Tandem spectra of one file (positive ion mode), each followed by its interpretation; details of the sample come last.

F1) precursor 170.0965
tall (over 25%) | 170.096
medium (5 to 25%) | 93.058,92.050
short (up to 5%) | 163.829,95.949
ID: The ion is C12H12N+. Estimated probability 1.00. RT = 0.3 min.
Peak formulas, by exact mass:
  92.050 C6H6N+ loss of C6H6
  93.058 C6H7N+•
  170.096 precursor

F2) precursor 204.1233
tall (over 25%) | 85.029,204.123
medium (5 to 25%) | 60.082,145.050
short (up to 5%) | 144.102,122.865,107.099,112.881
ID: The ion is C9H18NO4+. Class: Carboxylic acids and derivatives. Estimated probability 1.00. RT = 0.5 min.
Peak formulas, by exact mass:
  60.082 C3H10N+
  85.029 C4H5O2+
  145.050 C6H9O4+ loss of C3H9N
  204.123 precursor

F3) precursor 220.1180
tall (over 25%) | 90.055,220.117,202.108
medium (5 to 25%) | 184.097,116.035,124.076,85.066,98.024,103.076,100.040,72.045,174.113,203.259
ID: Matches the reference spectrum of pantothenic acid. Formula C9H17NO5, ion [M+H]+, structure CC(C)(CO)C(O)C(=O)NCCC(=O)O. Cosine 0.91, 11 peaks. RT = 0.8 min.
Peak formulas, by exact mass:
  72.045 C3H6NO+
  85.066 C5H9O+
  90.055 C3H8NO2+
  98.024 C4H4NO2+
  100.040 C4H6NO2+
  103.076 C5H11O2+
  116.035 C4H6NO3+
  124.076 C7H10NO+ loss of C2H8O4
  174.113 C8H16NO3+ loss of CH2O2
  184.097 C9H14NO3+ loss of 2 H2O
  202.108 C9H16NO4+ loss of H2O
  220.117 precursor

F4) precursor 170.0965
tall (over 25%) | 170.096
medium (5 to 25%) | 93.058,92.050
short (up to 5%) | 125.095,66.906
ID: The ion is C12H12N+. Estimated probability 1.00. RT = 1.0 min.
Peak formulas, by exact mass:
  92.050 C6H6N+ loss of C6H6
  93.058 C6H7N+•
  170.096 precursor

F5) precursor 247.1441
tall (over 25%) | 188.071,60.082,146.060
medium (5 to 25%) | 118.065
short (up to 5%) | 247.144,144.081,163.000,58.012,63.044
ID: Putatively Hypaphorine (C14H18N2O2, [M+H]+): C[N+](C)(C)C(Cc1c[nH]c2ccccc12)C(=O)[O-]. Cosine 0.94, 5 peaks. RT = 1.5 min.
Peak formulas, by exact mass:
  60.082 C3H10N+ protonated trimethylamine
  118.065 C8H8N+
  144.081 C10H10N+
  146.060 C9H8NO+
  188.071 C11H10NO2+ loss of C3H9N
  247.144 precursor

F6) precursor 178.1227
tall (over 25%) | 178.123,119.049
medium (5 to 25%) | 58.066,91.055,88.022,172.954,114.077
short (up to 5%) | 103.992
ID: The ion is C11H16NO+. Estimated probability 1.00. RT = 3.2 min.
Peak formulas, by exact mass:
  58.066 C3H8N+
  91.055 C7H7+ loss of C4H9NO
  119.049 C8H7O+ loss of C3H9N
  178.123 precursor
Structure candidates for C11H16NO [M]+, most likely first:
  (3-formylphenyl)methyl-trimethylazanium, C[N+](C)(C)Cc1cccc(C=O)c1 (0.17)
  (2-formylphenyl)methyl-trimethylazanium, C[N+](C)(C)Cc1ccccc1C=O (0.17)
  trimethyl(phenacyl)azanium, C[N+](C)(C)CC(=O)c1ccccc1 (0.16)
  (4-formylphenyl)methyl-trimethylazanium, C[N+](C)(C)Cc1ccc(C=O)cc1 (0.04)
  other (0.46)

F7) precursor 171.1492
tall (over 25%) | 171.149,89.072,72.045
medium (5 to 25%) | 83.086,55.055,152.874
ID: Likely formula C9H18N2O ([M+H]+, ion C9H19N2O+). Estimated probability 0.90. RT = 3.9 min.
Peak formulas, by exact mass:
  55.055 C4H7+
  72.045 C3H6NO+ loss of C6H13N
  83.086 C6H11+ loss of C3H8N2O
  89.072 C3H9N2O+ loss of C6H10
  171.149 precursor
Structure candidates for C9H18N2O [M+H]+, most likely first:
  3-Cyclohexyl-1,1-dimethylurea, CN(C)C(=O)NC1CCCCC1 (0.28)
  other (0.72)

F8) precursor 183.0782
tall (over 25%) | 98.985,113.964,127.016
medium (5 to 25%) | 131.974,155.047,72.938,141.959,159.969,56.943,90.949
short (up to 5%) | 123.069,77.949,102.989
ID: Triethyl phosphate, CCOP(=O)(OCC)OCC; C6H15O4P, [M+H]+. No standard was run. Class: Organic phosphoric acids and derivatives. Estimated probability 0.96. RT = 5.7 min.
Peak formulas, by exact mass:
  98.985 H4O4P+ loss of C6H12
  127.016 C2H8O4P+ loss of C4H8
  155.047 C4H12O4P+ loss of C2H4
Structure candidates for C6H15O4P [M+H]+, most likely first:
  Triethyl phosphate, CCOP(=O)(OCC)OCC (0.96)
  other (0.04)

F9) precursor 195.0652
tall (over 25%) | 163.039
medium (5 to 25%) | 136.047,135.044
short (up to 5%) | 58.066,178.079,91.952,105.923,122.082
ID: Likely formula C10H10O4 ([M+H]+, ion C10H11O4+). Estimated probability 0.98. RT = 7.2 min.
Peak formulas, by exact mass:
  135.044 C8H7O2+ loss of C2H4O2
  163.039 C9H7O3+ loss of CH4O
Structure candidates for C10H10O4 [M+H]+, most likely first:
  Methyl 2,5-dihydroxycinnamate, COC(=O)C=Cc1cc(O)ccc1O (0.30)
  Methyl caffeate, COC(=O)C=Cc1ccc(O)c(O)c1 (0.10)
  Dimethyl phthalate, COC(=O)c1ccccc1C(=O)OC (0.07)
  other (0.53)

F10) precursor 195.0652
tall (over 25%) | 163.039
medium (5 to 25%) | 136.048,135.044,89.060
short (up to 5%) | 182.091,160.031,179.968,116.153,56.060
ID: Likely formula C10H10O4 ([M+H]+, ion C10H11O4+). Estimated probability 0.96. RT = 7.6 min.
Peak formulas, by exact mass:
  135.044 C8H7O2+ loss of C2H4O2
  163.039 C9H7O3+ loss of CH4O
Structure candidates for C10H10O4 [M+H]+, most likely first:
  Methyl 2,5-dihydroxycinnamate, COC(=O)C=Cc1cc(O)ccc1O (0.30)
  Methyl caffeate, COC(=O)C=Cc1ccc(O)c(O)c1 (0.10)
  Dimethyl phthalate, COC(=O)c1ccccc1C(=O)OC (0.07)
  other (0.53)

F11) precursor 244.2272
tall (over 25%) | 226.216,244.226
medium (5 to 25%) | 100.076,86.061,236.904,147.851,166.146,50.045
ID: Likely formula C14H29NO2 ([M+H]+, ion C14H30NO2+). Estimated probability 0.93. RT = 8.0 min.
Peak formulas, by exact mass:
  86.061 C4H8NO+
  100.076 C5H10NO+
  226.216 C14H28NO+ loss of H2O
  244.226 precursor

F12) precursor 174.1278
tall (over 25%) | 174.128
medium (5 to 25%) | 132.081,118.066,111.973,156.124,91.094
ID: Likely formula C12H15N ([M+H]+, ion C12H16N+). Estimated probability 0.90. RT = 9.5 min.
Peak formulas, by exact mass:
  118.066 C8H8N+ loss of C4H8
  132.081 C9H10N+ loss of C3H6
  174.128 precursor
Structure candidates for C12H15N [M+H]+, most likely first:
  1-Butyl-1H-indole, CCCCn1ccc2ccccc21 (0.14)
  N-[2-[(Z)-pent-2-en-3-yl]phenyl]methanimine, C=Nc1ccccc1C(=CC)CC (0.04)
  other (0.82)

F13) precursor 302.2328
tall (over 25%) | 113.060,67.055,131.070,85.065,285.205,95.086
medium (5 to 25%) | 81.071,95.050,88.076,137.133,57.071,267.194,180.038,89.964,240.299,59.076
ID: Likely formula C16H28O4 ([M+NH4]+, ion C16H32NO4+). Estimated probability 0.94. RT = 9.9 min.
Peak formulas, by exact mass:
  57.071 C4H9+
  67.055 C5H7+
  81.071 C6H9+
  85.065 C5H9O+
  95.050 C6H7O+
  95.086 C7H11+
  113.060 C6H9O2+
  131.070 C6H11O3+
  137.133 C10H17+

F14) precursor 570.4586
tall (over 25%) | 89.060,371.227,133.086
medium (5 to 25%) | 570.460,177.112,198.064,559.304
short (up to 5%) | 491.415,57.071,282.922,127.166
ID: Likely formula C29H60O9 ([M+NH4]+, ion C29H64NO9+). Class: Organooxygen compounds. Estimated probability 0.94. RT = 12.2 min.
Peak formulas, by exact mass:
  57.071 C4H9+
  89.060 C4H9O2+
  133.086 C6H13O3+
  177.112 C8H17O4+
  371.227 C16H35O9+
  570.460 precursor
Structure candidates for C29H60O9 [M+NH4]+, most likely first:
  CCCCCCCCCCCC(C)OCCOCCOCCOCCOCCOCCOCCOCCO (0.26)
  CCCCCCCCCCCCCOCCOCCOCCOCCOCCOCCOCCOCCO (0.14)
  CCCCCCCCCCC(CC)OCCOCCOCCOCCOCCOCCOCCOCCO (in silico) (0.04)
  CCCCCCC(CCCCCC)OCCOCCOCCOCCOCCOCCOCCOCCO (in silico) (0.03)
  other (0.53)

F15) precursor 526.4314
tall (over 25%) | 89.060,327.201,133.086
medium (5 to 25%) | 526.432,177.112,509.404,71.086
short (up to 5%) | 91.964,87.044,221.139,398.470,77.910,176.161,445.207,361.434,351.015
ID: Likely formula C27H56O8 ([M+NH4]+, ion C27H60NO8+). Class: Organooxygen compounds. Estimated probability 0.97. RT = 12.2 min.
Peak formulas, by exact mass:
  71.086 C5H11+
  87.044 C4H7O2+
  327.201 C14H31O8+
  526.432 precursor
Structure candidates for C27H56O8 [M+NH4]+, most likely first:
  CCCCCCCCCCCCCOCCOCCOCCOCCOCCOCCOCCO (0.19)
  CCCCCCCCCCCC(C)OCCOCCOCCOCCOCCOCCOCCO (in silico) (0.10)
  other (0.71)

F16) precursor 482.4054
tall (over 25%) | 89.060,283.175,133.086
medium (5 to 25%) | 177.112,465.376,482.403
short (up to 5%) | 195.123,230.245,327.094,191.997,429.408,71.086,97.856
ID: Likely formula C25H52O7 ([M+NH4]+, ion C25H56NO7+). Estimated probability 0.92. RT = 12.2 min.
Peak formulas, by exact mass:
  283.175 C12H27O7+
  482.403 precursor
Structure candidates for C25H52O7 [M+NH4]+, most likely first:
  CCCCCCCCCCCCCOCCOCCOCCOCCOCCOCCO (0.28)
  CCCCCCCCCCCC(C)OCCOCCOCCOCCOCCOCCO (in silico) (0.06)
  other (0.66)

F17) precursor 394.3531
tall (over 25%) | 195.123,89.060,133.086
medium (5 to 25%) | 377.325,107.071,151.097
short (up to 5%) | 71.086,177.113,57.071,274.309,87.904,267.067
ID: Likely formula C21H44O5 ([M+NH4]+, ion C21H48NO5+). Class: Organooxygen compounds. Estimated probability 0.96. RT = 12.2 min.
Peak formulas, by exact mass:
  71.086 C5H11+
  107.071 C4H11O3+
  151.097 C6H15O4+
  195.123 C8H19O5+
  377.325 C21H45O5+ loss of NH3
Structure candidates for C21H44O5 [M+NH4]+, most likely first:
  2-[2-[2-(2-tridecoxyethoxy)ethoxy]ethoxy]ethanol, CCCCCCCCCCCCCOCCOCCOCCOCCO (0.30)
  2-[2-[2-[2-(11-methyldodecoxy)ethoxy]ethoxy]ethoxy]ethanol, CC(C)CCCCCCCCCCOCCOCCOCCOCCO (0.05)
  other (0.65)

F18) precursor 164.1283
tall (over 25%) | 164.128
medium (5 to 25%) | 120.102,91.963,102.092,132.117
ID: Likely formula C7H17NO3 ([M+H]+, ion C7H18NO3+). Estimated probability 0.90. RT = 14.6 min.
Peak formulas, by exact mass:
  102.092 C5H12NO+ loss of C2H6O2
  120.102 C5H14NO2+ loss of C2H4O
  164.128 precursor
Structure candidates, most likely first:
  tris(2-hydroxyethyl)-methylazanium, C[N+](CCO)(CCO)CCO as [M]+ (0.14)
  3-[ethyl(2-hydroxyethyl)amino]propane-1,2-diol, CCN(CCO)CC(O)CO as [M+H]+ (0.04)
  other (0.82)

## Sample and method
Source: Pueraria montana var. lobata
Acquired on: orbitrap Q-Exactive focus
Treatment: exposed to porcine jejunum
Time: 100 min
Material: donor compartment buffer with extract after jejunum exposure
Dataset: 2107 absorption Pueraria montana lobata
Tags: Isoflavones, Pueraria montana var. lobata, intestinal permeability, intestinal biotransformation, Ussing chamber, untargeted mass spectrometry
MassIVE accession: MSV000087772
